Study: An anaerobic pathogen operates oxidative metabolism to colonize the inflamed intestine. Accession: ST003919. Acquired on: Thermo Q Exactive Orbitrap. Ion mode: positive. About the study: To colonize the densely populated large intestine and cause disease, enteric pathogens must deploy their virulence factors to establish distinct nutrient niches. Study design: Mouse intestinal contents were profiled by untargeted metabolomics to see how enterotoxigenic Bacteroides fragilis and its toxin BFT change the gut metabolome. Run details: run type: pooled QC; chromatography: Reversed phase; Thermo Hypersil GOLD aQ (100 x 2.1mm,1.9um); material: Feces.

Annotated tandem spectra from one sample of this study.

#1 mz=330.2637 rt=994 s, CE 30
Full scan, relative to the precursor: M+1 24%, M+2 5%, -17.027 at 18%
[295.2270,999] C18H31O3+ (loss of H2O + NH3)
[277.2164,764] C18H29O2+ (loss of 2 H2O + NH3)
[209.2082,704]
[209.2298,653]
[325.1605,339]
[173.1167,338] C9H17O3+
[271.2838,324]
-> The ion is C18H36NO4+.

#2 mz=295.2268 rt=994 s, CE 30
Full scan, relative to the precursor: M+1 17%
[277.2162,999] C18H29O2+ (loss of H2O)
[295.2274,742] precursor
[153.1268,378] C10H17O+
[69.0699,332] C5H9+
[277.1798,317]
[137.0596,256] C8H9O2+
[55.0181,175] C3H3O+
[259.2058,173] C18H27O+ (loss of 2 H2O)
[123.0802,170] C8H11O+
[81.0704,169] C6H9+
[83.0860,168] C6H11+
[121.1010,156] C9H13+
[107.0855,154] C8H11+
[95.0856,133] C7H11+
-> The ion is C18H31O3+.

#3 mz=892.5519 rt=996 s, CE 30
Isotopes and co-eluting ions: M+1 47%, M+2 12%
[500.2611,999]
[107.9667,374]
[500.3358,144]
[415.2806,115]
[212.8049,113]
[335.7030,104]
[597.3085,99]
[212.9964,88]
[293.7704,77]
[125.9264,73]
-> Unassigned.

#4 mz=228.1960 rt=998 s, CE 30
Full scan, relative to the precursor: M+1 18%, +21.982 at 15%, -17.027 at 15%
[95.0859,999] C7H11+
[175.1481,987] C13H19+ (loss of 2 H2O + NH3)
[109.1012,659] C8H13+
[193.1586,623] C13H21O+ (loss of H2O + NH3)
[81.0703,441] C6H9+
[83.0862,440] C6H11+
[228.1967,414] precursor
[67.0543,328] C5H7+
[97.1013,315] C7H13+
[55.0546,308] C4H7+
[69.0700,289] C5H9+
[211.1700,256] C13H23O2+ (loss of NH3)
[133.1009,250] C10H13+ (loss of C3H13NO2)
[155.0855,182]
-> The ion is C13H26NO2+.

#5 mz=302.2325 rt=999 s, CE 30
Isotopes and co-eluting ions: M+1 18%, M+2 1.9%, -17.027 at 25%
[113.0597,999] C6H9O2+
[67.0544,724] C5H7+
[285.2061,447] C16H29O4+ (loss of NH3)
[131.0704,436] C6H11O3+
[85.0652,363] C5H9O+
[81.0704,207] C6H9+
[95.0495,202] C6H7O+
[95.0858,196] C7H11+
[267.1960,162] C16H27O3+ (loss of H2O + NH3)
[155.1426,114] C10H19O+
[137.1322,110] C10H17+
[284.2886,78]
[173.1533,61] C10H21O2+
[209.7570,46]
-> The ion is C16H32NO4+.

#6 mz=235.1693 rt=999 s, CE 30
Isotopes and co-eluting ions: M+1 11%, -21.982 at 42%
[235.1694,999] precursor
[179.1068,548] C11H15O2+ (loss of C4H8)
[121.1013,56] C9H13+
[137.0964,25] C9H13O+ (loss of C6H10O)
[109.1012,24] C8H13+
[189.1651,24]
[217.1598,18]
[85.0287,18]
[83.0498,13]
[68.9134,12]
-> The ion is C15H23O2+.

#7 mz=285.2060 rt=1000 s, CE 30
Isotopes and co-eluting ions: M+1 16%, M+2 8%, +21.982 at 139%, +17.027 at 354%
[67.0544,999] C5H7+
[113.0596,766] C6H9O2+
[85.0653,517] C5H9O+
[95.0860,249] C7H11+
[95.0494,225] C6H7O+
[131.0705,223] C6H11O3+
[81.0706,218] C6H9+
[137.1326,88] C10H17+
[211.0795,85]
[109.1009,46] C8H13+
[57.0701,43] C4H9+
-> The ion is C16H29O4+.

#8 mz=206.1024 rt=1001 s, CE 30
[73.0284,999] C3H5O2+
[206.1023,771] precursor
[160.0968,655] C7H14NO3+ (loss of CH2O2)
[88.0758,120] C4H10NO+
[114.0914,92] C6H12NO+ (loss of C2H4O4)
[116.0532,87]
[118.9498,72]
[107.1416,67]
[123.0802,65]
[176.0035,62]
-> C8H16NO5+; most likely C8H15NO5 as [M+H]+. No structure assigned.
Ranked candidates for C8H15NO5 [M+H]+: O=COCCN(CCO)CCOC=O (in silico) (0.12); none of these (0.88)
